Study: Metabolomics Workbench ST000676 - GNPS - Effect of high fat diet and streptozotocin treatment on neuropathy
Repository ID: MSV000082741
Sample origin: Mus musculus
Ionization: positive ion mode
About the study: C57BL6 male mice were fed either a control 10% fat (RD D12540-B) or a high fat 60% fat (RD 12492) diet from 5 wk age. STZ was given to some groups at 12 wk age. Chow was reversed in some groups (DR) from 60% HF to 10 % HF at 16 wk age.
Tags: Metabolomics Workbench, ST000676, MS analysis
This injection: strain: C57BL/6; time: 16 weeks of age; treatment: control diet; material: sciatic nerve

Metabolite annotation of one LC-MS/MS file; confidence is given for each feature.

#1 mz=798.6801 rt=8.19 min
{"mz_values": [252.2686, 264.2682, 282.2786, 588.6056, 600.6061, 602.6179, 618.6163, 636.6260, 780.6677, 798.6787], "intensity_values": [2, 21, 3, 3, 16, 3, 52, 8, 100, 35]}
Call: Likely formula C47H91NO8 ([M+H]+, ion C47H92NO8+). Class: Sphingolipids.
Peaks:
  264.2682 C18H34N+
  600.6061 C41H78NO+ loss of C6H14O7
  618.6163 C41H80NO2+ loss of C6H12O6
  636.6260 C41H82NO3+ loss of C6H10O5
  780.6677 C47H90NO7+ loss of H2O
  798.6787 C47H92NO8+ (precursor)

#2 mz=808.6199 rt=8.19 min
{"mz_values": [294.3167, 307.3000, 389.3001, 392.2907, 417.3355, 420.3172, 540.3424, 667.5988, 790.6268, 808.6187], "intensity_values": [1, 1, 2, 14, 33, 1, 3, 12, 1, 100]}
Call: Likely formula C47H86NO7P ([M+H]+, ion C47H87NO7P+).
Peaks:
  392.2907 C20H43NO4P+
  417.3355 C27H45O3+
  540.3424 C29H51NO6P+
  667.5988 C45H79O3+ loss of C2H8NO4P
  808.6187 C47H87NO7P+ (precursor)

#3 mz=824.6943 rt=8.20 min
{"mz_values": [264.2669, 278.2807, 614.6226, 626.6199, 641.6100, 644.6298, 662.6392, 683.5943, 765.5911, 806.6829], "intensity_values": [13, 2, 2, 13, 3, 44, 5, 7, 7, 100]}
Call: [M+H]+ of HexCer 43:2;O2, C49H93NO8.
Peaks:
  264.2669 C18H34N+
  644.6298 C43H82NO2+ loss of C6H12O6
  662.6392 C43H84NO3+ loss of C6H10O5
  806.6829 C49H92NO7+ loss of H2O

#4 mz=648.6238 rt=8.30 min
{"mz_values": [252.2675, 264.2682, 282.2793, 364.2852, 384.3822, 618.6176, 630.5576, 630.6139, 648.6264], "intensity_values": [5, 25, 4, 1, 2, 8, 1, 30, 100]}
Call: Head-group and chain ions give ceramide: Cer 18:1;O2/24:1, C42H81NO3, [M+H]+.
Peaks:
  252.2675 C17H34N+
  264.2682 C18H34N+
  282.2793 C18H36NO+
  384.3822 C24H50NO2+
  618.6176 C41H80NO2+ loss of CH2O
  630.6139 C42H80NO2+ loss of H2O
  648.6264 C42H82NO3+ (precursor)

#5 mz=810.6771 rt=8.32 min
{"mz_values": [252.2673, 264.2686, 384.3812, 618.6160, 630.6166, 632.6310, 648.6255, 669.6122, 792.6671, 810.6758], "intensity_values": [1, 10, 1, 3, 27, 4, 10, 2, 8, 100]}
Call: hexosylceramide; HexCer 18:1;O2/24:1; C48H91NO8; [M+H]+.
Peaks:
  252.2673 C17H34N+
  264.2686 C18H34N+
  384.3812 C24H50NO2+
  618.6160 C41H80NO2+ loss of C7H12O6
  630.6166 C42H80NO2+ loss of C6H12O6
  632.6310 C42H82NO2+ loss of C6H10O6
  648.6255 C42H82NO3+ loss of C6H10O5
  669.6122 C45H81O3+ loss of C3H11NO5
  792.6671 C48H90NO7+ loss of H2O
  810.6758 C48H92NO8+ (precursor)

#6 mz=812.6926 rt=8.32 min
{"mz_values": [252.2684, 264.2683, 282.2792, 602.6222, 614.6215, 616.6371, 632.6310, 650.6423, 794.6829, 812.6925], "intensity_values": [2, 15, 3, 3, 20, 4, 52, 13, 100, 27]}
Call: Likely formula C48H93NO8 ([M+H]+, ion C48H94NO8+).
Peaks:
  264.2683 C18H34N+
  614.6215 C42H80NO+ loss of C6H14O7
  632.6310 C42H82NO2+ loss of C6H12O6
  650.6423 C42H84NO3+ loss of C6H10O5
  794.6829 C48H92NO7+ loss of H2O
  812.6925 C48H94NO8+ (precursor)

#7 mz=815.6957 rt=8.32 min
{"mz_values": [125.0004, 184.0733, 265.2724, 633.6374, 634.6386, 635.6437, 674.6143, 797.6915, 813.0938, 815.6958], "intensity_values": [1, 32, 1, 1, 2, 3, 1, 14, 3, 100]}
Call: SM 42:1;O2, C47H95N2O6P, [M+H]+; sphingomyelin by its class-specific fragments.
Peaks:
  184.0733 C5H15NO4P+
  797.6915 C47H94N2O5P+ loss of H2O
  815.6958 C47H96N2O6P+ (precursor)

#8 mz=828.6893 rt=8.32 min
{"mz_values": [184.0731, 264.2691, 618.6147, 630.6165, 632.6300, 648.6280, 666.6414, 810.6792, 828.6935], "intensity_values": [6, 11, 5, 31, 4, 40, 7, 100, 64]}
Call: Likely formula C48H93NO9 ([M+H]+, ion C48H94NO9+).
Peaks:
  264.2691 C18H34N+
  618.6147 C41H80NO2+
  630.6165 C42H80NO2+ loss of C6H14O7
  632.6300 C42H82NO2+ loss of C6H12O7
  648.6280 C42H82NO3+ loss of C6H12O6
  666.6414 C42H84NO4+ loss of C6H10O5
  810.6792 C48H92NO8+ loss of H2O
  828.6935 C48H94NO9+ (precursor)

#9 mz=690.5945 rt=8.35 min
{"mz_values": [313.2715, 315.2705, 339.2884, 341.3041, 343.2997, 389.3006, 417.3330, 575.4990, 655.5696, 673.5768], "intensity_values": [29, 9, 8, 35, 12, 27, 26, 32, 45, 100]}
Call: Likely formula C43H76O5 ([M+NH4]+, ion C43H80NO5+).
Peaks:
  313.2715 C19H37O3+
  339.2884 C21H39O3+
  341.3041 C21H41O3+
  343.2997 C24H39O+
  417.3330 C27H45O3+
  575.4990 C37H67O4+ loss of C6H13NO
  655.5696 C43H75O4+ loss of H2O + NH3
  673.5768 C43H77O5+ loss of NH3

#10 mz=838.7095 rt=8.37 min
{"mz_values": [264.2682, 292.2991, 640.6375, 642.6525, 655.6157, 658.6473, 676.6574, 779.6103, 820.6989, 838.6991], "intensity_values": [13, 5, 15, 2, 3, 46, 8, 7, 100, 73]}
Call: Likely formula C50H95NO8 ([M+H]+, ion C50H96NO8+).
Peaks:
  264.2682 C18H34N+
  292.2991 C20H38N+
  640.6375 C44H82NO+ loss of C6H14O7
  658.6473 C44H84NO2+ loss of C6H12O6
  676.6574 C44H86NO3+ loss of C6H10O5
  820.6989 C50H94NO7+ loss of H2O

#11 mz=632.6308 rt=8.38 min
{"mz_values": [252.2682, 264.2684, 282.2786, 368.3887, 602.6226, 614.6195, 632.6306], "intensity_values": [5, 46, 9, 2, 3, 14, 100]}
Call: The ion is C42H82NO2+. Class: Sphingolipids.
Peaks:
  252.2682 C17H34N+
  264.2684 C18H34N+
  282.2786 C18H36NO+
  368.3887 C24H50NO+
  602.6226 C41H80NO+ loss of CH2O
  614.6195 C42H80NO+ loss of H2O
  632.6306 C42H82NO2+ (precursor)

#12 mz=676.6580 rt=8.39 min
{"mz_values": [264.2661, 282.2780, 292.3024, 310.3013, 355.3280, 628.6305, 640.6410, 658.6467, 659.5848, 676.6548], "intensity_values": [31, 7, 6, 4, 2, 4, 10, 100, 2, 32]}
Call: Cer 18:1;O2/26:1, C44H85NO3, [M+H]+; ceramide by its class-specific fragments.
Peaks:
  282.2780 C18H36NO+
  640.6410 C44H82NO+ loss of 2 H2O
  658.6467 C44H84NO2+ loss of H2O
  676.6548 C44H86NO3+ (precursor)

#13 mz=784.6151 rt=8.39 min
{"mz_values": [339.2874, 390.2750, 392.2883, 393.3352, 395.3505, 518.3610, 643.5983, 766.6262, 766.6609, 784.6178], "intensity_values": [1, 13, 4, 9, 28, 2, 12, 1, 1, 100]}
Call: Likely formula C45H86NO7P ([M+H]+, ion C45H87NO7P+).
Peaks:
  390.2750 C20H41NO4P+
  393.3352 C25H45O3+
  395.3505 C25H47O3+
  518.3610 C27H53NO6P+
  643.5983 C43H79O3+ loss of C2H8NO4P
  784.6178 C45H87NO7P+ (precursor)

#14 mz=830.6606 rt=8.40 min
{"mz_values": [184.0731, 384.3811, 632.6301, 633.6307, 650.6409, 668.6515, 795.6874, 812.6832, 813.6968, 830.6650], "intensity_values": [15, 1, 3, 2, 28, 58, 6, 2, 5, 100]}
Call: The ion is C47H93NO8P+.
Peaks:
  184.0731 C5H15NO4P+
  632.6301 C42H82NO2+ loss of C5H11O6P
  650.6409 C42H84NO3+ loss of C5H9O5P
  668.6515 C42H86NO4+ loss of C5H7O4P
  830.6650 C47H93NO8P+ (precursor)

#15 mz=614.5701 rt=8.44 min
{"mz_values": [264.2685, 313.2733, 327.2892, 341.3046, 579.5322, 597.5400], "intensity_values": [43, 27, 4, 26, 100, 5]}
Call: Precursor ion composition C37H76NO5+; no structure assigned.
Peaks:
  264.2685 C18H34N+
  313.2733 C19H37O3+
  327.2892 C20H39O3+
  341.3046 C21H41O3+
  579.5322 C37H71O4+ loss of H2O + NH3
  597.5400 C37H73O5+ loss of NH3

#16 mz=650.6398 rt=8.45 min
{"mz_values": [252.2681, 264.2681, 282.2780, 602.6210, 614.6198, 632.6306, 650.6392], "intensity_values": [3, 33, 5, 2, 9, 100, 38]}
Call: ceramide; Cer 18:1;O2/24:0; C42H83NO3; [M+H]+. Possibly an in-source product of 14.
Peaks:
  264.2681 C18H34N+
  282.2780 C18H36NO+
  614.6198 C42H80NO+ loss of 2 H2O
  632.6306 C42H82NO2+ loss of H2O
  650.6392 C42H84NO3+ (precursor)

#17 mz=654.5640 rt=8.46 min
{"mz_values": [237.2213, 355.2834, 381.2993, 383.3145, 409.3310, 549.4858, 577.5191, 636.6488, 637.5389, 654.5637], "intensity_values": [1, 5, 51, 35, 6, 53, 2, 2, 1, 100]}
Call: Likely formula C39H72O6 ([M+NH4]+, ion C39H76NO6+).
Peaks:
  355.2834 C21H39O4+
  381.2993 C23H41O4+
  383.3145 C23H43O4+
  409.3310 C25H45O4+
  549.4858 C35H65O4+ loss of C4H11NO2
  577.5191 C37H69O4+ loss of C2H7NO2
  654.5637 C39H76NO6+ (precursor)

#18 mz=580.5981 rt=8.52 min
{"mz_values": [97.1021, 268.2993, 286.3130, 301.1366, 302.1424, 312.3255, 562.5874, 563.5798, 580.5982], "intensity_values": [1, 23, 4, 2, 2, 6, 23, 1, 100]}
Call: Likely formula C38H77NO2 ([M+H]+, ion C38H78NO2+).
Candidates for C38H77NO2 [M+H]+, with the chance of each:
  29% N-[(2S,3R)-3-hydroxyoctadecan-2-yl]icosanamide, CCCCCCCCCCCCCCCCCCCC(=O)NC(C)C(O)CCCCCCCCCCCCCCC
  10% N-(1-hydroxyoctadecan-2-yl)icosanamide, CCCCCCCCCCCCCCCCCCCC(=O)NC(CO)CCCCCCCCCCCCCCCC
  61% none of these
Peaks:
  268.2993 C18H38N+
  312.3255 C20H42NO+
  562.5874 C38H76NO+ loss of H2O
  580.5982 C38H78NO2+ (precursor)

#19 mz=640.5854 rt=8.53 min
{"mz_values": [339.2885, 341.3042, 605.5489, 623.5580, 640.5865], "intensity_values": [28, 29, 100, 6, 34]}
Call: Likely formula C39H74O5 ([M+NH4]+, ion C39H78NO5+).
Peaks:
  339.2885 C21H39O3+
  341.3042 C21H41O3+
  605.5489 C39H73O4+ loss of H2O + NH3
  623.5580 C39H75O5+ loss of NH3
  640.5865 C39H78NO5+ (precursor)

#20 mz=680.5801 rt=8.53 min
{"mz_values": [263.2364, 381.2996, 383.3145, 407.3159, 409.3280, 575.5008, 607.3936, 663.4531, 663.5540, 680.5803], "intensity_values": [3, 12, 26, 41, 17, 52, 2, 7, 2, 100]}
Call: Level 3: TG 38:2 | C41H74O6 | [M+NH4]+.
Peaks:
  263.2364 C18H31O+
  381.2996 C23H41O4+
  383.3145 C23H43O4+
  407.3159 C25H43O4+
  409.3280 C25H45O4+
  575.5008 C37H67O4+ loss of C4H11NO2
  680.5803 C41H78NO6+ (precursor)

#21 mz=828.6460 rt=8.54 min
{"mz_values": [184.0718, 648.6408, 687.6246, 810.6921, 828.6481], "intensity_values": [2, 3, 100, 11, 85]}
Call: Fragments are those of a phosphatidylethanolamine. Mass fits PE 42:2, C47H90NO8P, as [M+H]+.
Peaks:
  687.6246 C45H83O4+ loss of C2H8NO4P
  828.6481 C47H91NO8P+ (precursor)

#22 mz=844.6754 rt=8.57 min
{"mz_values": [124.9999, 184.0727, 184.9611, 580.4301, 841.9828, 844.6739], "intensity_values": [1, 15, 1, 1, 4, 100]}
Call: phosphatidylcholine; PC 40:1; C48H94NO8P; [M+H]+.
Peaks:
  124.9999 C2H6O4P+
  184.0727 C5H15NO4P+
  580.4301 C30H63NO7P+
  844.6739 C48H95NO8P+ (precursor)

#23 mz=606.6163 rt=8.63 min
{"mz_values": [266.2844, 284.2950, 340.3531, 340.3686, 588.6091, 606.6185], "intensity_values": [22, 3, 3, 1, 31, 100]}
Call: The ion is C40H80NO2+.
Peaks:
  266.2844 C18H36N+
  284.2950 C18H38NO+
  588.6091 C40H78NO+ loss of H2O
  606.6185 C40H80NO2+ (precursor)

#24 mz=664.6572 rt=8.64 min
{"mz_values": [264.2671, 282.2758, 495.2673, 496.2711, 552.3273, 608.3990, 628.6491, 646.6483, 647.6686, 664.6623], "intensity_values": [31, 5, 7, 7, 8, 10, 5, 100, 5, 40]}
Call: Cer 18:1;O2/25:0, C43H85NO3, [M+H]+; ceramide by its class-specific fragments.
Peaks:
  264.2671 C18H34N+
  646.6483 C43H84NO2+ loss of H2O
  664.6623 C43H86NO3+ (precursor)

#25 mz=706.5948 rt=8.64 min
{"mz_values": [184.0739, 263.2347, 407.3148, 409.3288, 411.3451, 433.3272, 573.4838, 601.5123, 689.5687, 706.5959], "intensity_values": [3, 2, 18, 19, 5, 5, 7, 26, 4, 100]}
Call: triacylglycerol; TG 40:3; C43H76O6; [M+NH4]+.
Peaks:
  263.2347 C18H31O+
  407.3148 C25H43O4+
  409.3288 C25H45O4+
  411.3451 C25H47O4+
  573.4838 C37H65O4+ loss of C6H15NO2
  689.5687 C43H77O6+ loss of NH3
  706.5959 C43H80NO6+ (precursor)

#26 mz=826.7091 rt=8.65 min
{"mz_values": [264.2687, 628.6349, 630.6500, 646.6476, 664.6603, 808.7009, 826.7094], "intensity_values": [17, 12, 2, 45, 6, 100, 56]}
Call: Likely formula C49H95NO8 ([M+H]+, ion C49H96NO8+).
Peaks:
  264.2687 C18H34N+
  628.6349 C43H82NO+ loss of C6H14O7
  646.6476 C43H84NO2+ loss of C6H12O6
  664.6603 C43H86NO3+ loss of C6H10O5
  808.7009 C49H94NO7+ loss of H2O
  826.7094 C49H96NO8+ (precursor)

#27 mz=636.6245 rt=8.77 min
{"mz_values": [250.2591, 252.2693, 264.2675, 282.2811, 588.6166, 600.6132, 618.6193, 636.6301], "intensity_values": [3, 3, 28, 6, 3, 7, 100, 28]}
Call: Likely formula C41H81NO3 ([M+H]+, ion C41H82NO3+).
Peaks:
  264.2675 C18H34N+
  618.6193 C41H80NO2+ loss of H2O
  636.6301 C41H82NO3+ (precursor)

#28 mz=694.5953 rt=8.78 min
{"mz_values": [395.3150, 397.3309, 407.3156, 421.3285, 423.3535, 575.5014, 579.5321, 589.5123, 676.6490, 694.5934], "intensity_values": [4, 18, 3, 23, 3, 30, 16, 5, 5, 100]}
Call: Likely formula C42H76O6 ([M+NH4]+, ion C42H80NO6+). Class: Glycerolipids.
Peaks:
  395.3150 C24H43O4+
  397.3309 C24H45O4+
  407.3156 C25H43O4+
  421.3285 C26H45O4+
  575.5014 C37H67O4+ loss of C5H13NO2
  579.5321 C37H71O4+ loss of C5H9NO2
  694.5934 C42H80NO6+ (precursor)

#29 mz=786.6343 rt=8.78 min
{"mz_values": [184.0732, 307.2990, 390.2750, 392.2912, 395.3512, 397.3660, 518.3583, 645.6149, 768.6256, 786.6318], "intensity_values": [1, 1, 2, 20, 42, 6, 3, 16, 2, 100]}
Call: Likely formula C45H88NO7P ([M+H]+, ion C45H89NO7P+).
Peaks:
  390.2750 C20H41NO4P+
  392.2912 C20H43NO4P+
  395.3512 C25H47O3+
  397.3660 C25H49O3+
  518.3583 C27H53NO6P+
  645.6149 C43H81O3+ loss of C2H8NO4P
  768.6256 C45H87NO6P+ loss of H2O
  786.6318 C45H89NO7P+ (precursor)

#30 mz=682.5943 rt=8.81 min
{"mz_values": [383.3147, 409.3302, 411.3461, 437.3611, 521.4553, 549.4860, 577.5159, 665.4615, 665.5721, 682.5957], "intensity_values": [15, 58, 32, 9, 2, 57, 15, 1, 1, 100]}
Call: Lipid: TG 38:1 (C41H76O6, [M+NH4]+).
Peaks:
  383.3147 C23H43O4+
  409.3302 C25H45O4+
  411.3461 C25H47O4+
  437.3611 C27H49O4+
  549.4860 C35H65O4+ loss of C6H15NO2
  577.5159 C37H69O4+ loss of C4H11NO2
  682.5957 C41H80NO6+ (precursor)

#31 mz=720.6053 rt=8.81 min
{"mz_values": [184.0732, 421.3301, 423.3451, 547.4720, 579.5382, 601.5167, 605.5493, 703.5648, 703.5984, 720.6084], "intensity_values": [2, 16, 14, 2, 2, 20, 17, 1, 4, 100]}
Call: Likely formula C44H78O6 ([M+NH4]+, ion C44H82NO6+).
Peaks:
  184.0732 C9H12O4+•
  421.3301 C26H45O4+
  423.3451 C26H47O4+
  547.4720 C35H63O4+ loss of C9H19NO2
  601.5167 C39H69O4+ loss of C5H13NO2
  605.5493 C39H73O4+ loss of C5H9NO2
  720.6084 C44H82NO6+ (precursor)

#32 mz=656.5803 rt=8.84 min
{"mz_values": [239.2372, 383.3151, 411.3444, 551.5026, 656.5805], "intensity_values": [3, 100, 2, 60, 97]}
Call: Likely formula C39H74O6 ([M+NH4]+, ion C39H78NO6+).
Peaks:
  383.3151 C23H43O4+
  551.5026 C35H67O4+ loss of C4H11NO2
  656.5805 C39H78NO6+ (precursor)

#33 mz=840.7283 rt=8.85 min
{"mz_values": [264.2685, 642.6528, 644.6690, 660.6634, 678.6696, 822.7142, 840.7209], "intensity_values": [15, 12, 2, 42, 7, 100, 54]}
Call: Likely formula C50H97NO8 ([M+H]+, ion C50H98NO8+).
Peaks:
  264.2685 C18H34N+
  642.6528 C44H84NO+ loss of C6H14O7
  660.6634 C44H86NO2+ loss of C6H12O6
  822.7142 C50H96NO7+ loss of H2O
  840.7209 C50H98NO8+ (precursor)

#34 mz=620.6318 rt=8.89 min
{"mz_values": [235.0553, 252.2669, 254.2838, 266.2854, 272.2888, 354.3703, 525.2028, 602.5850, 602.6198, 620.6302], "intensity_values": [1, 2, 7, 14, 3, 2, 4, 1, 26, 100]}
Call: The ion is C41H82NO2+.
Peaks:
  252.2669 C17H34N+
  254.2838 C17H36N+
  266.2854 C18H36N+
  354.3703 C23H48NO+
  602.6198 C41H80NO+ loss of H2O
  620.6302 C41H82NO2+ (precursor)

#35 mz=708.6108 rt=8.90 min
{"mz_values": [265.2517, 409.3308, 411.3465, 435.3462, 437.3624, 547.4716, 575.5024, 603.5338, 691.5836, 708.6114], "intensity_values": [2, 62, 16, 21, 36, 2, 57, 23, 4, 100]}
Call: Lipid: TG 40:2 (C43H78O6, [M+NH4]+). Sum composition; the individual chains are not resolved.
Peaks:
  409.3308 C25H45O4+
  411.3465 C25H47O4+
  435.3462 C27H47O4+
  437.3624 C27H49O4+
  575.5024 C37H67O4+ loss of C6H15NO2
  603.5338 C39H71O4+ loss of C4H11NO2
  691.5836 C43H79O6+ loss of NH3
  708.6114 C43H82NO6+ (precursor)

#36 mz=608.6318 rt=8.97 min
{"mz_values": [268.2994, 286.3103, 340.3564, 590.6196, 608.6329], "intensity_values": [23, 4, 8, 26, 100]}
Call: Likely formula C40H81NO2 ([M+H]+, ion C40H82NO2+).
Candidates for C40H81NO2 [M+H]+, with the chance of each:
  30% N-[(2S,3R)-3-hydroxyoctadecan-2-yl]docosanamide, CCCCCCCCCCCCCCCCCCCCCC(=O)NC(C)C(O)CCCCCCCCCCCCCCC
  5% CCCCCCCCCCCCCCCCCCCCCC(=O)NC(CO)CCCCCCCCCCCCCCCC (in silico)
  65% none of these
Peaks:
  268.2994 C18H38N+
  286.3103 C18H40NO+
  340.3564 C22H46NO+
  590.6196 C40H80NO+ loss of H2O
  608.6329 C40H82NO2+ (precursor)

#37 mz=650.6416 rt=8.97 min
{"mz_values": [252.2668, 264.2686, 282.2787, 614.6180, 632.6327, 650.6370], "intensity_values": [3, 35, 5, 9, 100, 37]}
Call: Lipid: Cer 18:1;O2/24:0 (C42H83NO3, [M+H]+).
Peaks:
  264.2686 C18H34N+
  282.2787 C18H36NO+
  614.6180 C42H80NO+ loss of 2 H2O
  632.6327 C42H82NO2+ loss of H2O
  650.6370 C42H84NO3+ (precursor)

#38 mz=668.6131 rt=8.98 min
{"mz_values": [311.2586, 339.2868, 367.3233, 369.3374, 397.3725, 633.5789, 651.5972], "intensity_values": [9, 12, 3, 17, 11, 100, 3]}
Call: Likely formula C41H78O5 ([M+NH4]+, ion C41H82NO5+).
Peaks:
  311.2586 C19H35O3+
  339.2868 C21H39O3+
  369.3374 C23H45O3+
  633.5789 C41H77O4+ loss of H2O + NH3
